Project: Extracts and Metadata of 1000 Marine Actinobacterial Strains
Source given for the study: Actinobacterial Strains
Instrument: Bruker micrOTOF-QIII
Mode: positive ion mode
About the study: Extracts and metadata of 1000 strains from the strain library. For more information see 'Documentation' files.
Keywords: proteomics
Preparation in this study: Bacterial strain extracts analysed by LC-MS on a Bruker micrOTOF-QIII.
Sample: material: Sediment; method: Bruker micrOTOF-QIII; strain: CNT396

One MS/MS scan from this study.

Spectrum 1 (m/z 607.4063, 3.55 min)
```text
moz:220.0867 I:15 annotation:C14H10N3+
moz:252.0963 I:21 annotation:C11H14N3O4+
moz:293.2814 I:100 annotation:C20H37O+
moz:294.2853 I:17
moz:297.1198 I:42 annotation:C12H17N4O5+
moz:364.3187 I:39
moz:365.3227 I:14
moz:388.3196 I:28
moz:459.3622 I:16 annotation:C28H47N2O3+
moz:607.4042 I:25 annotation:C32H55N4O7+ (precursor)
```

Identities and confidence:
1 (607.4063): C32H55N4O7+; most likely C32H54N4O7 as [M+H]+. No structure assigned. Class: Peptidomimetics. (p = 0.92).
Possible structures for C32H54N4O7 [M+H]+ (probability): Rakicidin A, C=C1C=CC(=O)N(C)CC(=O)NC(C(O)C(N)=O)C(=O)OC(C(C)CCCCCCCCCCCC(C)C)C(C)C(=O)N1 45% | Rakicidin H, C=C1C=CC(=O)N(C)CC(=O)NC(C(O)C(N)=O)C(=O)OC(C(C)CCCCCCCCCCCCCC)C(C)C(=O)N1 21% | C=C1C=CC(=O)N(C)CC(=O)NC(C(O)C(N)=O)C(=O)OC(C(C)CCCCCCCCCCCCC(C)C)CC(=O)N1 8% | C=C1C=CC(=O)N(C)CC(=O)NC(C(O)C(N)=O)C(=O)OC(C(C)CCCCCCCCCCCC(C)CC)CC(=O)N1 7% | none of these 19%
